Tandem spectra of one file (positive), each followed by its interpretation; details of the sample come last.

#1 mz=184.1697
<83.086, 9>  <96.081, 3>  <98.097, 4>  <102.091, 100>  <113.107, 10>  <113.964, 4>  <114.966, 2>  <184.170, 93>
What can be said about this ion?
Ion C11H22NO+, likely [M+H]+ of C11H21NO; structure open. Retention 7.9 min.
Assigned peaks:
- 184.170: C11H22NO+ precursor
- 102.091: C5H12NO+ (C6H10 lost)
- 98.097: C6H12N+ (C5H10O lost)
- 83.086: C6H11+

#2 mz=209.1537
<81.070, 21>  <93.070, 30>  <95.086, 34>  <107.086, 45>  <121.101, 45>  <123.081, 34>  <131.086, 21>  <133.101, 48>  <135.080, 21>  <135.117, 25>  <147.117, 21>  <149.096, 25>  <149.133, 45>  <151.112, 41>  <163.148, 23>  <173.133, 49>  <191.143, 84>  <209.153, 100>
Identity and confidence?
Composition C13H21O2+; not identified further. Retention 7.9 min.
Assigned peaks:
- 209.153: C13H21O2+ precursor
- 191.143: C13H19O+ (H2O lost)
- 173.133: C13H17+ (2 H2O lost)
- 163.148: C12H19+ (CH2O2 lost)
- 151.112: C10H15O+ (C3H6O lost)
- 149.133: C11H17+ (C2H4O2 lost)
- 149.096: C10H13O+ (C3H8O lost)
- 147.117: C11H15+ (C2H6O2 lost)
- 135.117: C10H15+ (C3H6O2 lost)
- 135.080: C9H11O+ (C4H10O lost)
- 133.101: C10H13+ (C3H8O2 lost)
- 131.086: C10H11+ (C3H10O2 lost)
- 123.081: C8H11O+ (C5H10O lost)
- 121.101: C9H13+ (C4H8O2 lost)
- 107.086: C8H11+
- 95.086: C7H11+
- 93.070: C7H9+
- 81.070: C6H9+

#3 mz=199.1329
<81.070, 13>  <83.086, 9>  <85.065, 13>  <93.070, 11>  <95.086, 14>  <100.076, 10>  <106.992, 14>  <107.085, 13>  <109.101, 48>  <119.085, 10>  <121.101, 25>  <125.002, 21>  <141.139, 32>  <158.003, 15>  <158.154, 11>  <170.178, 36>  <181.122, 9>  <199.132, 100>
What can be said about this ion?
Composition C11H19O3+; not identified further. Retention 7.9 min.
Assigned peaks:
- 199.132: C11H19O3+ precursor
- 181.122: C11H17O2+ (H2O lost)
- 121.101: C9H13+ (C2H6O3 lost)
- 119.085: C9H11+ (C2H8O3 lost)
- 109.101: C8H13+ (C3H6O3 lost)
- 107.085: C8H11+ (C3H8O3 lost)
- 95.086: C7H11+
- 93.070: C7H9+
- 85.065: C5H9O+
- 83.086: C6H11+
- 81.070: C6H9+

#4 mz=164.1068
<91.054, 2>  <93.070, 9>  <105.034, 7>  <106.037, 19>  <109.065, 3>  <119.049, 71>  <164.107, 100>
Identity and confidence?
Composition C10H14NO+; not identified further. Class: Benzene and substituted derivatives. Retention 7.9 min.
Assigned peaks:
- 164.107: C10H14NO+ precursor
- 119.049: C8H7O+ (C2H7N lost)
- 109.065: C7H9O+ (C3H5N lost)
- 105.034: C7H5O+ (C3H9N lost)
- 93.070: C7H9+ (C3H5NO lost)

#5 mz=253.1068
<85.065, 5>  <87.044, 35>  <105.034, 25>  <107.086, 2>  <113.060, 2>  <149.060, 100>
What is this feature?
Ion C13H17O5+, likely [M+H]+ of C13H16O5; structure open. Retention 8.0 min.
Ranked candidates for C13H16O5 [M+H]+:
- 17% 2-(2-acetyloxyethoxy)ethyl benzoate, CC(=O)OCCOCCOC(=O)c1ccccc1 (in silico)
- 5% 2-hydroxyethyl 2-(2-phenyl-1,3-dioxolan-2-yl)acetate, O=C(CC1(c2ccccc2)OCCO1)OCCO
- 78% something else
Assigned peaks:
- 149.060: C9H9O2+
- 105.034: C7H5O+
- 87.044: C4H7O2+
- 85.065: C5H9O+

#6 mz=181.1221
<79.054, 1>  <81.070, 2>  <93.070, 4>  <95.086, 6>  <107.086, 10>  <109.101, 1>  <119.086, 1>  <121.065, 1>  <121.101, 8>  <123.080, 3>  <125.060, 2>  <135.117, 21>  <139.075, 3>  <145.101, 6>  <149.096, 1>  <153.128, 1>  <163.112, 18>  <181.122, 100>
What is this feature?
Level 2: Dihydroactinidiolide | C11H16O2 | [M+H]+ | CC1(C)CCCC2(C)OC(=O)C=C12. Retention 8.0 min.
Assigned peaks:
- 181.122: C11H17O2+ precursor
- 163.112: C11H15O+ (H2O lost)
- 153.128: C10H17O+ (CO lost)
- 145.101: C11H13+ (2 H2O lost)
- 139.075: C8H11O2+ (C3H6 lost)
- 135.117: C10H15+ (CH2O2 lost)
- 125.060: C7H9O2+ (C4H8 lost)
- 123.080: C8H11O+ (C3H6O lost)
- 121.101: C9H13+ (C2H4O2 lost)
- 121.065: C8H9O+ (C3H8O lost)
- 119.086: C9H11+ (C2H6O2 lost)
- 109.101: C8H13+ (C3H4O2 lost)
- 107.086: C8H11+ (C3H6O2 lost)
- 95.086: C7H11+ (C4H6O2 lost)
- 93.070: C7H9+ (C4H8O2 lost)
- 81.070: C6H9+
- 79.054: C6H7+

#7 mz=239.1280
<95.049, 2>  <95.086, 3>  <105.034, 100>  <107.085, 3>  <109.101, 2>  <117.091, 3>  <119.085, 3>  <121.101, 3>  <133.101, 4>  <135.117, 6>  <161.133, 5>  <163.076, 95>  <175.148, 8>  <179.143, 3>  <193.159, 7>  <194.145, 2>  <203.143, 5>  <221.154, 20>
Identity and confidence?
Ion C13H19O4+, likely [M+H]+ of C13H18O4; structure open. Retention 8.1 min.
Assigned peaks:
- 163.076: C10H11O2+ (C3H8O2 lost)
- 161.133: C12H17+ (CH2O4 lost)
- 135.117: C10H15+
- 133.101: C10H13+
- 105.034: C7H5O+

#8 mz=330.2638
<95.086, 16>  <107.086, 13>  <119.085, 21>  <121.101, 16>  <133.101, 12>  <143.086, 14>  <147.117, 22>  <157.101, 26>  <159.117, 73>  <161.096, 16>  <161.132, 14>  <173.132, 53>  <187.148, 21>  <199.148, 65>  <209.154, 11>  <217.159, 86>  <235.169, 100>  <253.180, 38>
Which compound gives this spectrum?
Ion C18H36NO4+, likely [M+NH4]+ of C18H32O4; structure open. Retention 8.1 min.
Assigned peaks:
- 253.180: C15H25O3+ (C3H11NO lost)
- 235.169: C15H23O2+ (C3H13NO2 lost)
- 217.159: C15H21O+
- 199.148: C15H19+
- 173.132: C13H17+
- 161.132: C12H17+
- 161.096: C11H13O+
- 159.117: C12H15+
- 157.101: C12H13+
- 147.117: C11H15+
- 143.086: C11H11+
- 133.101: C10H13+
- 121.101: C9H13+
- 119.085: C9H11+
- 107.086: C8H11+
- 95.086: C7H11+

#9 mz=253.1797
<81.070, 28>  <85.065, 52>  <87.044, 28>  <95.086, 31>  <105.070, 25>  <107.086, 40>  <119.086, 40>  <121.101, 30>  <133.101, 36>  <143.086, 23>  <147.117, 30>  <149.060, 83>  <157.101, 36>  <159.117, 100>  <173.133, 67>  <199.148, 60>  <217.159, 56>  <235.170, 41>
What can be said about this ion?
Composition C15H25O3+; not identified further. Retention 8.1 min.
Assigned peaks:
- 235.170: C15H23O2+ (H2O lost)
- 217.159: C15H21O+ (2 H2O lost)
- 199.148: C15H19+ (3 H2O lost)
- 173.133: C13H17+ (C2H8O3 lost)
- 159.117: C12H15+ (C3H10O3 lost)
- 157.101: C12H13+ (C3H12O3 lost)
- 147.117: C11H15+
- 133.101: C10H13+
- 121.101: C9H13+
- 119.086: C9H11+
- 107.086: C8H11+
- 105.070: C8H9+
- 95.086: C7H11+
- 87.044: C4H7O2+
- 85.065: C5H9O+
- 81.070: C6H9+

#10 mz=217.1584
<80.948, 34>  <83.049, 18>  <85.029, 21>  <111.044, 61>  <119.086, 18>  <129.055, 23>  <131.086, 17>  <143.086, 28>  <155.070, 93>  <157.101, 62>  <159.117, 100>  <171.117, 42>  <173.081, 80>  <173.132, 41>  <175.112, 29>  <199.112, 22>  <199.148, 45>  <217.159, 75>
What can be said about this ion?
Composition C15H21O+; not identified further. Retention 8.1 min.
Assigned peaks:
- 217.159: C15H21O+ precursor
- 199.148: C15H19+ (H2O lost)
- 175.112: C12H15O+ (C3H6 lost)
- 173.132: C13H17+ (C2H4O lost)
- 171.117: C13H15+ (C2H6O lost)
- 159.117: C12H15+ (C3H6O lost)
- 157.101: C12H13+ (C3H8O lost)
- 143.086: C11H11+ (C4H10O lost)
- 131.086: C10H11+ (C5H10O lost)
- 119.086: C9H11+ (C6H10O lost)
- 83.049: C5H7O+

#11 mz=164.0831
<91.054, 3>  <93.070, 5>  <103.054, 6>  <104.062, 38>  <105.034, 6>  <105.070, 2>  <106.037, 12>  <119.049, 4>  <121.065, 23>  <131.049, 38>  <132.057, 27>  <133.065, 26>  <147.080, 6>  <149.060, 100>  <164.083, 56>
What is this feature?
Level 4: C10H12O2+. Retention 8.1 min.
Assigned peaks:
- 164.083: C10H12O2+ precursor
- 149.060: C9H9O2+ (CH3 lost)
- 147.080: C10H11O+ (HO lost)
- 133.065: C9H9O+ (CH3O lost)
- 132.057: C9H8O+•
- 131.049: C9H7O+ (CH5O lost)
- 121.065: C8H9O+ (C2H3O lost)
- 119.049: C8H7O+ (C2H5O lost)
- 105.034: C7H5O+ (C3H7O lost)
- 104.062: C8H8+•
- 103.054: C8H7+ (C2H5O2 lost)
- 93.070: C7H9+ (C3H3O2 lost)

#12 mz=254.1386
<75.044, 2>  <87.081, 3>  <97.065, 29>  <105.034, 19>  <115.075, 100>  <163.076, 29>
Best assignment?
Composition C13H20NO4+; not identified further. Retention 8.2 min.
Assigned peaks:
- 163.076: C10H11O2+ (C3H9NO2 lost)
- 115.075: C6H11O2+
- 105.034: C7H5O+
- 97.065: C6H9O+

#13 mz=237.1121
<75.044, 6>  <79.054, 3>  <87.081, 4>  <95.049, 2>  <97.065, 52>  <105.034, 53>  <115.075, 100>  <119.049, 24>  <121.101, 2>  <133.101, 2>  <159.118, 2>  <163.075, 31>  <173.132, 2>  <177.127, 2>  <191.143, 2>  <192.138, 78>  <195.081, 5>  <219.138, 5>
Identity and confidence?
Ion C13H17O4+, likely [M+H]+ of C13H16O4; structure open. Retention 8.2 min.
Assigned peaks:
- 163.075: C10H11O2+ (C3H6O2 lost)
- 119.049: C8H7O+
- 115.075: C6H11O2+
- 105.034: C7H5O+
- 97.065: C6H9O+
- 87.081: C5H11O+
- 75.044: C3H7O2+

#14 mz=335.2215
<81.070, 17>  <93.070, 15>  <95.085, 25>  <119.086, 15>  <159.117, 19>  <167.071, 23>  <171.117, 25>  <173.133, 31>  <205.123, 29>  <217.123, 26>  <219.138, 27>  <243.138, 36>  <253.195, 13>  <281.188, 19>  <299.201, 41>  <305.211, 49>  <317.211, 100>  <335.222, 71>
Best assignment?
Composition C20H31O4+; not identified further. Retention 8.2 min.
Assigned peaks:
- 335.222: C20H31O4+ precursor
- 317.211: C20H29O3+ (H2O lost)
- 305.211: C19H29O3+ (CH2O lost)
- 299.201: C20H27O2+ (2 H2O lost)
- 253.195: C19H25+ (CH6O4 lost)
- 219.138: C14H19O2+
- 217.123: C14H17O2+
- 205.123: C13H17O2+
- 173.133: C13H17+
- 171.117: C13H15+
- 167.071: C9H11O3+
- 159.117: C12H15+
- 119.086: C9H11+
- 95.085: C7H11+
- 93.070: C7H9+
- 81.070: C6H9+

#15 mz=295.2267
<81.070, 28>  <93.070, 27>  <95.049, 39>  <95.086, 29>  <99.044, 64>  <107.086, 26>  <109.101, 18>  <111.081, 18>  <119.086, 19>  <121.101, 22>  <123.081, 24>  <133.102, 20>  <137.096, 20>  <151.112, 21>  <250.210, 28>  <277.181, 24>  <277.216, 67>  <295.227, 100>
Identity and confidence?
Composition C18H31O3+; not identified further. Retention 8.2 min.
Assigned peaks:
- 295.227: C18H31O3+ precursor
- 277.216: C18H29O2+ (H2O lost)
- 151.112: C10H15O+
- 137.096: C9H13O+
- 133.102: C10H13+
- 123.081: C8H11O+
- 121.101: C9H13+
- 119.086: C9H11+
- 111.081: C7H11O+
- 109.101: C8H13+
- 107.086: C8H11+
- 99.044: C5H7O2+
- 95.086: C7H11+
- 95.049: C6H7O+
- 93.070: C7H9+
- 81.070: C6H9+

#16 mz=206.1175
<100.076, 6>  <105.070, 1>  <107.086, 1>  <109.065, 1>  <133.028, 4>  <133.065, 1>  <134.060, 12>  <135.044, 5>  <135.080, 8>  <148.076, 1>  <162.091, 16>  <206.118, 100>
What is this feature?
Composition C12H16NO2+; not identified further. Retention 8.2 min.
Assigned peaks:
- 206.118: C12H16NO2+ precursor
- 162.091: C10H12NO+ (C2H4O lost)
- 135.080: C9H11O+ (C3H5NO lost)
- 135.044: C8H7O2+ (C4H9N lost)
- 134.060: C8H8NO+ (C4H8O lost)
- 133.065: C9H9O+ (C3H7NO lost)
- 133.028: C8H5O2+ (C4H11N lost)
- 109.065: C7H9O+ (C5H7NO lost)
- 105.070: C8H9+
- 100.076: C5H10NO+

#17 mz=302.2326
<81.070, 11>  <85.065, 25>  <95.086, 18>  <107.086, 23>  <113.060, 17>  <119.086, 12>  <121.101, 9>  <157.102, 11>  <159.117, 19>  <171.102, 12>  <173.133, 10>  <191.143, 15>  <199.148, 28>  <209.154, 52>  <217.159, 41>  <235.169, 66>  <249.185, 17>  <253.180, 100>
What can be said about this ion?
Composition C16H32NO4+; not identified further. Retention 8.3 min.
Assigned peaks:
- 253.180: C15H25O3+ (CH7NO lost)
- 249.185: C16H25O2+ (2 H2O + NH3 lost)
- 235.169: C15H23O2+ (CH9NO2 lost)
- 217.159: C15H21O+ (CH11NO3 lost)
- 209.154: C13H21O2+ (C3H11NO2 lost)
- 199.148: C15H19+
- 191.143: C13H19O+
- 173.133: C13H17+
- 171.102: C9H15O3+
- 159.117: C12H15+
- 157.102: C12H13+
- 121.101: C9H13+
- 119.086: C9H11+
- 113.060: C6H9O2+
- 107.086: C8H11+
- 95.086: C7H11+
- 85.065: C5H9O+
- 81.070: C6H9+

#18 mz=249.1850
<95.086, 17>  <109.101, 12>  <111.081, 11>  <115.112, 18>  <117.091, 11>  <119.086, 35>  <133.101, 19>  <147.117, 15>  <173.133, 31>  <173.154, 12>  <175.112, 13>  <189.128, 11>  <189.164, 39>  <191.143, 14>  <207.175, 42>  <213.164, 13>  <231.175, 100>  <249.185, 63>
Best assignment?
Composition C16H25O2+; not identified further. Class: Prenol lipids. Retention 8.3 min.
Assigned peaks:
- 249.185: C16H25O2+ precursor
- 231.175: C16H23O+ (H2O lost)
- 213.164: C16H21+ (2 H2O lost)
- 207.175: C14H23O+ (C2H2O lost)
- 191.143: C13H19O+ (C3H6O lost)
- 189.164: C14H21+ (C2H4O2 lost)
- 189.128: C13H17O+ (C3H8O lost)
- 175.112: C12H15O+ (C4H10O lost)
- 173.154: C10H21O2+ (C6H4 lost)
- 173.133: C13H17+ (C3H8O2 lost)
- 147.117: C11H15+
- 133.101: C10H13+
- 119.086: C9H11+
- 117.091: C6H13O2+
- 115.112: C7H15O+
- 111.081: C7H11O+
- 109.101: C8H13+
- 95.086: C7H11+

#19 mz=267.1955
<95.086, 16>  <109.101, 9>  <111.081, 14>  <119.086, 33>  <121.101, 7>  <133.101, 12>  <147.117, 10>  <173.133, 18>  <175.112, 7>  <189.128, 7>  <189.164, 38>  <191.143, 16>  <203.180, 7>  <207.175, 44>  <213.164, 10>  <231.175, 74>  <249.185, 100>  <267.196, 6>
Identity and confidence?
Ion C16H27O3+, likely [M+H]+ of C16H26O3; structure open. Retention 8.3 min.
Assigned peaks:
- 267.196: C16H27O3+ precursor
- 249.185: C16H25O2+ (H2O lost)
- 231.175: C16H23O+ (2 H2O lost)
- 213.164: C16H21+ (3 H2O lost)
- 207.175: C14H23O+ (C2H4O2 lost)
- 203.180: C15H23+ (CH2O2 + H2O lost)
- 191.143: C13H19O+ (C3H8O2 lost)
- 189.164: C14H21+ (C2H6O3 lost)
- 189.128: C13H17O+ (C3H10O2 lost)
- 173.133: C13H17+ (C3H10O3 lost)
- 147.117: C11H15+
- 133.101: C10H13+
- 121.101: C9H13+
- 119.086: C9H11+
- 111.081: C7H11O+
- 109.101: C8H13+
- 95.086: C7H11+

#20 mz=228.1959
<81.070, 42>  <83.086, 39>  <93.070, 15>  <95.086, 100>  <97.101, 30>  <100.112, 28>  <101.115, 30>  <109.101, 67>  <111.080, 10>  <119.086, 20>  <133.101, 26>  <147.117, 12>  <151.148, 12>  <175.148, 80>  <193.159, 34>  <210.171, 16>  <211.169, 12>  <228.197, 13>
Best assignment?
Composition C13H26NO2+; not identified further. Class: Fatty Acyls. Retention 8.3 min.
Assigned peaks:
- 228.197: C13H26NO2+ precursor
- 211.169: C13H23O2+ (NH3 lost)
- 193.159: C13H21O+ (H2O + NH3 lost)
- 175.148: C13H19+ (2 H2O + NH3 lost)
- 151.148: C11H19+ (C2H7NO2 lost)
- 147.117: C11H15+ (C2H11NO2 lost)
- 133.101: C10H13+ (C3H13NO2 lost)
- 119.086: C9H11+
- 111.080: C7H11O+
- 109.101: C8H13+
- 100.112: C6H14N+
- 97.101: C7H13+
- 95.086: C7H11+
- 93.070: C7H9+
- 83.086: C6H11+
- 81.070: C6H9+

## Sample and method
Source given for the study: environmental samples
MS platform: Q Exactive
Setting: coral reef
Material: reef water dissolved organic matter
Title: Moorea2021 Diel PearlJam Recharge
